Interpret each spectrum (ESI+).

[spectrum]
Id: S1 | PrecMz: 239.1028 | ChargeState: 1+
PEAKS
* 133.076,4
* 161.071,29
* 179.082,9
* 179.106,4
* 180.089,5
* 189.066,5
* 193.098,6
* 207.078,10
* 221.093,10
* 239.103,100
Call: C11H15N2O4+; most likely C11H14N2O4 as [M+H]+. No structure assigned. (p = 0.96). Retention time: 4.2 min.
Annotated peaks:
  133.076 C8H9N2+
  161.071 C9H9N2O+ (loss of C2H6O3)
  179.082 C9H11N2O2+ (loss of C2H4O2)
  180.089 C9H12N2O2+•
  189.066 C10H9N2O2+ (loss of CH6O2)
  193.098 C10H13N2O2+ (loss of CH2O2)
  207.078 C10H11N2O3+ (loss of CH4O)
  221.093 C11H13N2O3+ (loss of H2O)
  239.103 precursor
Structure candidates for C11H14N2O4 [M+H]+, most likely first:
  3-[5-(3-methoxy-3-oxopropyl)pyrazin-2-yl]propanoic acid, COC(=O)CCc1cnc(CCC(=O)O)cn1 (17%)
  not listed (83%)

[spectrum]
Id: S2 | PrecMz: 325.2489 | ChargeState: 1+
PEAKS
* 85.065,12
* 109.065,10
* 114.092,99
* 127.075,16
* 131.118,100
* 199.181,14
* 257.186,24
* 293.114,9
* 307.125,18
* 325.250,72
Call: Composition C18H33N2O3+; not identified further. (p = 1.00). Retention time: 4.3 min.
Annotated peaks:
  85.065 C5H9O+
  109.065 C7H9O+
  114.092 C6H12NO+
  127.075 C7H11O2+
  131.118 C6H15N2O+
  199.181 C11H23N2O+
  257.186 C13H25N2O3+ (loss of C5H8)
  325.250 precursor

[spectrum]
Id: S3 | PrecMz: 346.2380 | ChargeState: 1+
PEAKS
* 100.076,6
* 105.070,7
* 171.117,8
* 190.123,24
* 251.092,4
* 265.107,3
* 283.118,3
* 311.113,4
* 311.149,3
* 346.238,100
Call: Composition C21H32NO3+; not identified further. (p = 0.99). Retention time: 4.9 min.
Annotated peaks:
  100.076 C5H10NO+
  105.070 C8H9+
  171.117 C13H15+
  190.123 C12H16NO+
  346.238 precursor

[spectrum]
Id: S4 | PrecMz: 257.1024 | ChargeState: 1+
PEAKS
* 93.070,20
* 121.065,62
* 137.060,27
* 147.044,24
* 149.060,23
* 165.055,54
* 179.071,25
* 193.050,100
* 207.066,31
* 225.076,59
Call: C12H17O6+; most likely C12H16O6 as [M+H]+. No structure assigned. (p = 0.99). Retention time: 5.6 min.
Annotated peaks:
  93.070 C7H9+
  121.065 C8H9O+
  137.060 C8H9O2+
  147.044 C9H7O2+
  149.060 C9H9O2+
  165.055 C9H9O3+ (loss of C3H8O3)
  179.071 C10H11O3+ (loss of C2H6O3)
  193.050 C10H9O4+ (loss of C2H8O2)
  207.066 C11H11O4+ (loss of CH6O2)
  225.076 C11H13O5+ (loss of CH4O)

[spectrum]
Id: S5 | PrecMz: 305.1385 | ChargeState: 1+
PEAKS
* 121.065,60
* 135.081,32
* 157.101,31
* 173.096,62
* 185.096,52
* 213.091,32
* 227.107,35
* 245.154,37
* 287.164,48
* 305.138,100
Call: Composition C17H21O5+; not identified further. (p = 1.00). Retention time: 7.5 min.
Annotated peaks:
  121.065 C8H9O+
  135.081 C9H11O+
  157.101 C12H13+
  173.096 C12H13O+
  185.096 C13H13O+
  213.091 C14H13O2+ (loss of C3H8O3)
  227.107 C15H15O2+ (loss of C2H6O3)
  305.138 precursor

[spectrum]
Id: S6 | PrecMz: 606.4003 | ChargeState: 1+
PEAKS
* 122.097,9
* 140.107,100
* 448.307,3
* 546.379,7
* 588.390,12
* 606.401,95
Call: Tentative composition C34H56NO8+. (p = 0.82). Retention time: 7.9 min.
Annotated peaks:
  122.097 C8H12N+
  140.107 C8H14NO+
  546.379 C32H52NO6+ (loss of C2H4O2)
  588.390 C34H54NO7+ (loss of H2O)
  606.401 precursor

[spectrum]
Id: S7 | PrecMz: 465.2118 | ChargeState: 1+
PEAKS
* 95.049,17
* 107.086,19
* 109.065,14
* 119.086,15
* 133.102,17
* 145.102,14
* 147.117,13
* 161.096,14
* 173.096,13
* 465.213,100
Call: Tentative composition C24H33O9+. (p = 0.65). Retention time: 8.0 min.
Annotated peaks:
  95.049 C6H7O+
  107.086 C8H11+
  109.065 C7H9O+
  119.086 C9H11+
  133.102 C10H13+
  147.117 C11H15+
  161.096 C11H13O+
  173.096 C12H13O+
  465.213 precursor

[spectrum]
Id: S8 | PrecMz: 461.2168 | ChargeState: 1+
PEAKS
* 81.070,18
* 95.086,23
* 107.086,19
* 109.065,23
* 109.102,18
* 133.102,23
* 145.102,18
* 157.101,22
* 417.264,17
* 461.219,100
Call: Tentative composition C25H33O8+. (p = 0.84). Retention time: 8.6 min.
Annotated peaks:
  81.070 C6H9+
  95.086 C7H11+
  107.086 C8H11+
  109.065 C7H9O+
  109.102 C8H13+
  133.102 C10H13+
  157.101 C12H13+
  461.219 precursor

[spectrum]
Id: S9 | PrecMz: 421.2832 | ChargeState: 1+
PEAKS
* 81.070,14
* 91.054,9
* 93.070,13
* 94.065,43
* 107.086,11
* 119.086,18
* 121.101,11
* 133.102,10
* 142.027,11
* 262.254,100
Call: C20H42N2O5P+; most likely C20H41N2O5P as [M+H]+. No structure assigned. (p = 0.91). Retention time: 8.8 min.
Annotated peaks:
  81.070 C6H9+
  91.054 C7H7+
  93.070 C7H9+
  94.065 C6H8N+
  107.086 C8H11+
  119.086 C9H11+
  121.101 C9H13+
  133.102 C10H13+
  142.027 C2H9NO4P+
  262.254 C18H32N+
Structure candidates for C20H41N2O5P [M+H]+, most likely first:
  CCCCCCCCCC=CCCC=CC(O)C(N)COP(=O)(O)OCCN (in silico) (16%)
  not listed (84%)

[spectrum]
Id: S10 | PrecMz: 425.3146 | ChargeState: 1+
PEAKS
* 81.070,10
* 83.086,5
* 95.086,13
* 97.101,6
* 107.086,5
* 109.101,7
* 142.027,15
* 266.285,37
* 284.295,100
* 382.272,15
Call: C20H46N2O5P+; most likely C20H45N2O5P as [M+H]+. No structure assigned. (p = 0.91). Retention time: 9.2 min.
Annotated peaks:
  81.070 C6H9+
  83.086 C6H11+
  95.086 C7H11+
  97.101 C7H13+
  107.086 C8H11+
  109.101 C8H13+
  142.027 C2H9NO4P+
  266.285 C18H36N+
  284.295 C18H38NO+
  382.272 C18H41NO5P+ (loss of C2H5N)
Structure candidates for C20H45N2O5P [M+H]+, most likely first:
  CCCCCCCCCCCCCCCC(O)C(N)COP(=O)(O)OCCN (in silico) (19%)
  not listed (81%)

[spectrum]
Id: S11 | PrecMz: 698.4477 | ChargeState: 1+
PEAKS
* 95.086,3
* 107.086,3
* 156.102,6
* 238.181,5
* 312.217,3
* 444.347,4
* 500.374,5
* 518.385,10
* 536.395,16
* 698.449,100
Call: Tentative composition C37H64NO11+. (p = 0.88). Retention time: 9.4 min.
Annotated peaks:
  95.086 C7H11+
  107.086 C8H11+
  156.102 C8H14NO2+
  238.181 C14H24NO2+
  312.217 C17H30NO4+
  444.347 C28H46NO3+
  500.374 C31H50NO4+
  518.385 C31H52NO5+
  536.395 C31H54NO6+
  698.449 precursor

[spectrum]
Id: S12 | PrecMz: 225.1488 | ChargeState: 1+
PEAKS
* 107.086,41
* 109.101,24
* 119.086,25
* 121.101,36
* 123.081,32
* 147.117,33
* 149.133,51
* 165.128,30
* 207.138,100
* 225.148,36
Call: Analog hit: 5-(6-Methyl-6-hydroxyheptyl)furan-2(5H)-one | CC(C)(O)CCCCCC1C=CC(=O)O1 | [M+H-H2O]+ | delta +30.0106 | +CH2O. That gives C13H21O3+. The formula is firmer than the structure. Retention time: 9.5 min.
Annotated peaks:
  107.086 C8H11+
  109.101 C8H13+
  119.086 C9H11+
  121.101 C9H13+
  123.081 C8H11O+
  147.117 C11H15+ (loss of C2H6O3)
  149.133 C11H17+ (loss of C2H4O3)
  165.128 C11H17O+ (loss of C2H4O2)
  207.138 C13H19O2+ (loss of H2O)
  225.148 precursor

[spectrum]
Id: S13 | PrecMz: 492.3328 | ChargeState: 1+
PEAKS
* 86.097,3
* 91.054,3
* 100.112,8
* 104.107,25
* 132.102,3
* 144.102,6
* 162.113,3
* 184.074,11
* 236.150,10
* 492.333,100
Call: Lipid: LDGTS 18:5 (C28H45NO6, [M+H]+). Retention time: 9.6 min.
Annotated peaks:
  91.054 C7H7+
  100.112 C6H14N+
  132.102 C6H14NO2+
  144.102 C7H14NO2+
  162.113 C7H16NO3+
  236.150 C10H22NO5+
  492.333 precursor

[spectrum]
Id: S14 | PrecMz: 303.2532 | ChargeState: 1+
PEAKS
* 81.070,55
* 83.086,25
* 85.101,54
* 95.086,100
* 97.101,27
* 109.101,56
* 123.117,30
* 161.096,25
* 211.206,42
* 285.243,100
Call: Precursor ion composition C17H35O4+; no structure assigned. Retention time: 9.6 min.
Annotated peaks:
  81.070 C6H9+
  83.086 C6H11+
  85.101 C6H13+
  95.086 C7H11+
  97.101 C7H13+
  109.101 C8H13+
  123.117 C9H15+
  211.206 C14H27O+ (loss of C3H8O3)
  285.243 C17H33O3+ (loss of H2O)

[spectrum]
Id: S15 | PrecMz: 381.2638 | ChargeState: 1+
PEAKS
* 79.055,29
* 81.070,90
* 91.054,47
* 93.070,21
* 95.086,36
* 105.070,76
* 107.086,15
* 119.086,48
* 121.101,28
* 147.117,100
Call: C22H37O5+; most likely C22H36O5 as [M+H]+. No structure assigned. (p = 0.78). Retention time: 9.7 min.
Annotated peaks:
  79.055 C6H7+
  81.070 C6H9+
  91.054 C7H7+
  93.070 C7H9+
  95.086 C7H11+
  105.070 C8H9+
  107.086 C8H11+
  119.086 C9H11+
  121.101 C9H13+
  147.117 C11H15+

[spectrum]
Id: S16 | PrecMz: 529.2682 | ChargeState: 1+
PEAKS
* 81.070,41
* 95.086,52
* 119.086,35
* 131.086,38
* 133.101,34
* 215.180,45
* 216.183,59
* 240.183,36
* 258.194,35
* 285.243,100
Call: Composition C23H45O11S+; not identified further. Another ion of the same compound would help confirm this. (p = 0.96). Retention time: 9.8 min.
Annotated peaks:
  81.070 C6H9+
  95.086 C7H11+
  119.086 C9H11+
  131.086 C10H11+
  133.101 C10H13+
  215.180 C16H23+
  285.243 C17H33O3+

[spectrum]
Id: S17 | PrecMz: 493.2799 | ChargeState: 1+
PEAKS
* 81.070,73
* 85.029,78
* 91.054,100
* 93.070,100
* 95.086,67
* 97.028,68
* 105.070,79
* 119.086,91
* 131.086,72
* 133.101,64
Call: Composition C27H41O8+; not identified further. (p = 0.97). Retention time: 9.8 min.
Annotated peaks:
  81.070 C6H9+
  85.029 C4H5O2+
  91.054 C7H7+
  93.070 C7H9+
  95.086 C7H11+
  97.028 C5H5O2+
  105.070 C8H9+
  119.086 C9H11+
  131.086 C10H11+
  133.101 C10H13+

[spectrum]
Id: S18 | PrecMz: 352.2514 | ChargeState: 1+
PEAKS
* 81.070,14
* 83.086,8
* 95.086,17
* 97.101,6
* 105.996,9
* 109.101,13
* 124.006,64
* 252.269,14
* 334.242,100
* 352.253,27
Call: C17H38NO4S+; most likely C17H37NO4S as [M+H]+. No structure assigned. (p = 0.98). Retention time: 9.8 min.
Annotated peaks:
  81.070 C6H9+
  83.086 C6H11+
  95.086 C7H11+
  97.101 C7H13+
  105.996 C2H4NO2S+
  109.101 C8H13+
  124.006 C2H6NO3S+
  252.269 C17H34N+ (loss of H4O4S)
  334.242 C17H36NO3S+ (loss of H2O)
  352.253 precursor
Structure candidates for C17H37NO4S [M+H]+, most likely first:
  Capnine, CC(C)CCCCCCCCCCCC(O)C(N)CS(=O)(=O)O (30%)
  CCCCCCCCCCCCCCC(O)C(N)CS(=O)(=O)O (in silico) (8%)
  not listed (62%)

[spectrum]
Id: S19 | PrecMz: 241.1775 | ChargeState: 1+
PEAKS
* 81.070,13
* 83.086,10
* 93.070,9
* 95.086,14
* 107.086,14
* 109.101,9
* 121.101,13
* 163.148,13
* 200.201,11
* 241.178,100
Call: C12H26NaO3+; most likely C12H26O3 as [M+Na]+. No structure assigned. Class: Organooxygen compounds. Another ion of the same compound would help confirm this. (p = 0.93). Retention time: 10.0 min.
Annotated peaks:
  81.070 C6H9+
  83.086 C6H11+
  93.070 C7H9+
  95.086 C7H11+
  107.086 C8H11+
  109.101 C8H13+
  121.101 C9H13+
  163.148 C12H19+ (loss of H7NaO3)
  241.178 precursor

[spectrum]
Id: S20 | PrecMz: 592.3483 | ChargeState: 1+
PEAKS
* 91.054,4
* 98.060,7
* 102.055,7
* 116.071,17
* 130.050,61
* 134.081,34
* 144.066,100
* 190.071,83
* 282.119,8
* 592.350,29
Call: The ion is best explained as C32H50NO9+. Retention time: 10.0 min.
Annotated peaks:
  91.054 C7H7+
  98.060 C5H8NO+
  102.055 C4H8NO2+
  116.071 C5H10NO2+
  130.050 C5H8NO3+
  134.081 C5H12NO3+
  144.066 C6H10NO3+
  190.071 C7H12NO5+
  282.119 C10H20NO8+
  592.350 precursor

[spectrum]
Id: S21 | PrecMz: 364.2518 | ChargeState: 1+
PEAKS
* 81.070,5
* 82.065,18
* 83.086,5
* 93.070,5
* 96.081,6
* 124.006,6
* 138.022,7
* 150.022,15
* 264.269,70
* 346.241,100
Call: C18H38NO4S+; most likely C18H37NO4S as [M+H]+. No structure assigned. (p = 0.91). Retention time: 10.0 min.
Annotated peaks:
  81.070 C6H9+
  82.065 C5H8N+
  83.086 C6H11+
  93.070 C7H9+
  96.081 C6H10N+
  124.006 C2H6NO3S+
  138.022 C3H8NO3S+
  150.022 C4H8NO3S+
  264.269 C18H34N+ (loss of H4O4S)
  346.241 C18H36NO3S+ (loss of H2O)
Structure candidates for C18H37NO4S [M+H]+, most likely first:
  CCCCCCCCCCCCCC=CC(O)C(N)CS(=O)(=O)O (in silico) (20%)
  not listed (80%)

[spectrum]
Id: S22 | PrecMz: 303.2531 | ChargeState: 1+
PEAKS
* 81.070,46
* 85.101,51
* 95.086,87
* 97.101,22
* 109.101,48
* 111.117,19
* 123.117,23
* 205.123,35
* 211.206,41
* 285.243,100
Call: [M+H]+ of C17H34O4. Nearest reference: MG 14:0; the fit is partial. Retention time: 10.1 min.
Annotated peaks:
  81.070 C6H9+
  85.101 C6H13+
  95.086 C7H11+
  97.101 C7H13+
  109.101 C8H13+
  111.117 C8H15+
  123.117 C9H15+
  211.206 C14H27O+ (loss of C3H8O3)
  285.243 C17H33O3+ (loss of H2O)

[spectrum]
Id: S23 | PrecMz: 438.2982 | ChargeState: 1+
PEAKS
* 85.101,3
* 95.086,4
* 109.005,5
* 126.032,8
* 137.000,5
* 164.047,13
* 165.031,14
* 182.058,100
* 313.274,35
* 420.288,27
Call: C21H45NO6P+; most likely C21H44NO6P as [M+H]+. No structure assigned. (p = 0.95). Retention time: 10.2 min.
Annotated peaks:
  109.005 C2H6O3P+
  126.032 C2H9NO3P+
  137.000 C3H6O4P+
  164.047 C5H11NO3P+
  165.031 C5H10O4P+
  182.058 C5H13NO4P+
  313.274 C19H37O3+
  420.288 C21H43NO5P+ (loss of H2O)

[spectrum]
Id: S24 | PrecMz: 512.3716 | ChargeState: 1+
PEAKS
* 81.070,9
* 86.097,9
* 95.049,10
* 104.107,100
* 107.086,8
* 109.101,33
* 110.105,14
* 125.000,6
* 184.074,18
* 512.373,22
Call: Composition C25H55NO7P+; not identified further. (p = 0.96). Retention time: 10.2 min.
Annotated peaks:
  81.070 C6H9+
  86.097 C5H12N+
  95.049 C6H7O+
  104.107 C5H14NO+
  107.086 C8H11+
  109.101 C8H13+
  125.000 C2H6O4P+
  184.074 C5H15NO4P+
  512.373 precursor

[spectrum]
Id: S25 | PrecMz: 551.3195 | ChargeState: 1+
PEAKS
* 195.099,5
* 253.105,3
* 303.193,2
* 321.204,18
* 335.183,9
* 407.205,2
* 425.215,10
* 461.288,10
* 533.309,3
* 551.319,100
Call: C28H48NaO9+; most likely C28H48O9 as [M+Na]+. No structure assigned. (p = 0.99). Retention time: 10.2 min.
Annotated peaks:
  195.099 C9H16NaO3+
  253.105 C11H18NaO5+
  303.193 C17H28NaO3+
  321.204 C17H30NaO4+
  335.183 C17H28NaO5+
  407.205 C20H32NaO7+
  425.215 C20H34NaO8+
  461.288 C25H42NaO6+ (loss of C3H6O3)
  533.309 C28H46NaO8+ (loss of H2O)
  551.319 precursor

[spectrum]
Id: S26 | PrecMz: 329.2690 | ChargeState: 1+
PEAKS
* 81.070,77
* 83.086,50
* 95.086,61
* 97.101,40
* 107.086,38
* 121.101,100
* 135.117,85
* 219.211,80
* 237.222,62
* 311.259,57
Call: Composition C19H37O4+; not identified further. (p = 1.00). Retention time: 10.2 min.
Annotated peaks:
  81.070 C6H9+
  83.086 C6H11+
  95.086 C7H11+
  97.101 C7H13+
  107.086 C8H11+
  121.101 C9H13+
  135.117 C10H15+
  219.211 C16H27+
  237.222 C16H29O+ (loss of C3H8O3)
  311.259 C19H35O3+ (loss of H2O)

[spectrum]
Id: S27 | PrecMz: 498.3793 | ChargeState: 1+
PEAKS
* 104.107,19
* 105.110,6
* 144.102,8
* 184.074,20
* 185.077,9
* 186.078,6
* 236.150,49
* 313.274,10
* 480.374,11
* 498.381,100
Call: Lipid: LDGTS 18:2 (C28H51NO6, [M+H]+). Retention time: 10.2 min.
Annotated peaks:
  144.102 C7H14NO2+
  236.150 C10H22NO5+
  313.274 C19H37O3+
  498.381 precursor

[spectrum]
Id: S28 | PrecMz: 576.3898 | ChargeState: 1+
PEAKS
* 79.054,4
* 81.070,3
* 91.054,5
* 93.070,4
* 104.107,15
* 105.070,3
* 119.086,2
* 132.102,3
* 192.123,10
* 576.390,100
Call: Composition C33H54NO7+; not identified further. (p = 0.99). Retention time: 10.3 min.
Annotated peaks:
  79.054 C6H7+
  81.070 C6H9+
  91.054 C7H7+
  93.070 C7H9+
  104.107 C5H14NO+
  105.070 C8H9+
  119.086 C9H11+
  132.102 C6H14NO2+
  192.123 C8H18NO4+
  576.390 precursor

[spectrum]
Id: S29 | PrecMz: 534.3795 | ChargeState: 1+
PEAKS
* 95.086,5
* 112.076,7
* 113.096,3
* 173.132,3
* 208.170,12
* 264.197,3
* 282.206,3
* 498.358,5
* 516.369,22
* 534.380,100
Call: Composition C31H52NO6+; not identified further. (p = 0.97). Retention time: 10.5 min.
Annotated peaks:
  95.086 C7H11+
  112.076 C6H10NO+
  113.096 C7H13O+
  173.132 C13H17+
  208.170 C13H22NO+
  264.197 C16H26NO2+
  282.206 C16H28NO3+
  498.358 C31H48NO4+ (loss of 2 H2O)
  516.369 C31H50NO5+ (loss of H2O)
  534.380 precursor

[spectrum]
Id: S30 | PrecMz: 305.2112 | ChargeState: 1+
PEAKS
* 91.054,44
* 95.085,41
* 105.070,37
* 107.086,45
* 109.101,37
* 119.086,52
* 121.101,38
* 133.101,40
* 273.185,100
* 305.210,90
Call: Composition C19H29O3+; not identified further. (p = 1.00). Retention time: 10.6 min.
Annotated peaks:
  91.054 C7H7+
  95.085 C7H11+
  105.070 C8H9+
  107.086 C8H11+
  109.101 C8H13+
  119.086 C9H11+
  121.101 C9H13+
  133.101 C10H13+
  273.185 C18H25O2+ (loss of CH4O)
  305.210 precursor
Structure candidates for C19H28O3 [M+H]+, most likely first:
  CCC=CC=C1C(=O)C=CC1CCCCCCCC(=O)OC (23%)
  not listed (77%)

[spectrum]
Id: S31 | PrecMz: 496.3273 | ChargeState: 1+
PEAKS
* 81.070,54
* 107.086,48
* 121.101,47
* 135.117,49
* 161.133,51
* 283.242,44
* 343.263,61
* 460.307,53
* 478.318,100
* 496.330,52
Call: Composition C27H46NO7+; not identified further. (p = 0.98). Retention time: 10.9 min.
Annotated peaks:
  81.070 C6H9+
  107.086 C8H11+
  121.101 C9H13+
  135.117 C10H15+
  161.133 C12H17+
  283.242 C21H31+
  343.263 C23H35O2+
  460.307 C27H42NO5+ (loss of 2 H2O)
  478.318 C27H44NO6+ (loss of H2O)
  496.330 precursor

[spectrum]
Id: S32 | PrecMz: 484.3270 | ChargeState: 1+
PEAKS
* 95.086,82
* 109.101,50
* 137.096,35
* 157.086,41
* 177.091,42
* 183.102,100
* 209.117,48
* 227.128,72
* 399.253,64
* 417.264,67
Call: C26H46NO7+; most likely C26H42O7 as [M+NH4]+. No structure assigned. (p = 0.98). Retention time: 10.9 min.
Annotated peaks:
  95.086 C7H11+
  109.101 C8H13+
  137.096 C9H13O+
  157.086 C8H13O3+
  177.091 C11H13O2+
  183.102 C10H15O3+
  209.117 C12H17O3+
  227.128 C12H19O4+
  399.253 C25H35O4+ (loss of CH11NO3)
  417.264 C25H37O5+ (loss of CH9NO2)

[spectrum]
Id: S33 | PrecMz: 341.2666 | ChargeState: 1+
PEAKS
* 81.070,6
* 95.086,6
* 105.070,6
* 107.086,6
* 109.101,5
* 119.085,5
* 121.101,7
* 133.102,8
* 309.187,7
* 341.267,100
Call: C18H38NaO4+; most likely C18H38O4 as [M+Na]+. No structure assigned. Another ion of the same compound would help confirm this. (p = 0.90). Retention time: 11.0 min.
Annotated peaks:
  81.070 C6H9+
  95.086 C7H11+
  105.070 C8H9+
  107.086 C8H11+
  109.101 C8H13+
  119.085 C9H11+
  121.101 C9H13+
  133.102 C10H13+
  341.267 precursor

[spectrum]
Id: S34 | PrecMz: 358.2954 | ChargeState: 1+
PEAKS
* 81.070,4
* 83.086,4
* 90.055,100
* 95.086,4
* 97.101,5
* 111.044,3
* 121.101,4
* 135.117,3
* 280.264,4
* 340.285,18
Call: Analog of 2-(3-hydroxyheptadecanamido)acetic acid (CCCCCCCCCCCCCCC(O)CC(=O)NCC(=O)O); mass difference +14.0157, +CH2. Formula C20H39NO4, [M+H]+. Probably one more CH2 (methylated form or homolog); the site is not known. The link is tentative. Retention time: 11.0 min.
Annotated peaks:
  81.070 C6H9+
  83.086 C6H11+
  90.055 C3H8NO2+
  95.086 C7H11+
  97.101 C7H13+
  121.101 C9H13+
  135.117 C10H15+
  280.264 C18H34NO+ (loss of C2H6O3)
  340.285 C20H38NO3+ (loss of H2O)

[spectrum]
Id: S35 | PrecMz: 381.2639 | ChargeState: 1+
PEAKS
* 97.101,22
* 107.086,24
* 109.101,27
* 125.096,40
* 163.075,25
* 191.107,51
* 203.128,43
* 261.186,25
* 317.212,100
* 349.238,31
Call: Composition C22H37O5+; not identified further. (p = 1.00). Retention time: 11.0 min.
Annotated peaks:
  97.101 C7H13+
  107.086 C8H11+
  109.101 C8H13+
  125.096 C8H13O+
  163.075 C10H11O2+
  191.107 C12H15O2+
  203.128 C10H19O4+
  261.186 C17H25O2+
  317.212 C20H29O3+ (loss of C2H8O2)
  349.238 C21H33O4+ (loss of CH4O)

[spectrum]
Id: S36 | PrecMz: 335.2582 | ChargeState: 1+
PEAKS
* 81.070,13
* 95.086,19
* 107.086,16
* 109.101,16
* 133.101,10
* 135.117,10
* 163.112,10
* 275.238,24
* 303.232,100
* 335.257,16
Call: C21H35O3+; most likely C21H34O3 as [M+H]+. No structure assigned. (p = 0.89). Retention time: 11.1 min.
Annotated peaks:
  81.070 C6H9+
  95.086 C7H11+
  107.086 C8H11+
  109.101 C8H13+
  133.101 C10H13+
  135.117 C10H15+
  163.112 C11H15O+
  275.238 C19H31O+ (loss of C2H4O2)
  303.232 C20H31O2+ (loss of CH4O)
  335.257 precursor

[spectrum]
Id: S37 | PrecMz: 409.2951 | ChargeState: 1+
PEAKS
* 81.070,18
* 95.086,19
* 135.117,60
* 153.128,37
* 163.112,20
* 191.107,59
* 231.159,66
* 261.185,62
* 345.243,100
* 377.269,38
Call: C24H41O5+; most likely C24H40O5 as [M+H]+. No structure assigned. (p = 0.90). Retention time: 11.3 min.
Annotated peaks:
  81.070 C6H9+
  95.086 C7H11+
  135.117 C10H15+
  153.128 C10H17O+
  163.112 C11H15O+
  191.107 C12H15O2+
  231.159 C12H23O4+
  261.185 C17H25O2+
  345.243 C22H33O3+ (loss of C2H8O2)
  377.269 C23H37O4+ (loss of CH4O)

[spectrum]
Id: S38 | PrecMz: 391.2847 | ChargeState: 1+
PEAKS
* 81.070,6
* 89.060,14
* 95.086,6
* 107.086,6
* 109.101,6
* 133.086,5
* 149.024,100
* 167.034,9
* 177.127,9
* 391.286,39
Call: Composition C24H39O4+; not identified further. (p = 0.98). Retention time: 11.4 min.
Annotated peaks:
  81.070 C6H9+
  95.086 C7H11+
  107.086 C8H11+
  109.101 C8H13+
  149.024 C8H5O3+
  167.034 C8H7O4+
  177.127 C12H17O+
  391.286 precursor

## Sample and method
Source given for the study: environmental samples
MS platform: Q Exactive
Preparation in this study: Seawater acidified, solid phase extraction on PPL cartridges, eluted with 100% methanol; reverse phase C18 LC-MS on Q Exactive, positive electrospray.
Setting: Station M
Material: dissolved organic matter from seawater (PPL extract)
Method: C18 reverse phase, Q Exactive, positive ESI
Extract: solid phase extraction (PPL), methanol
Project: Lab ETNP 2017 and 2018
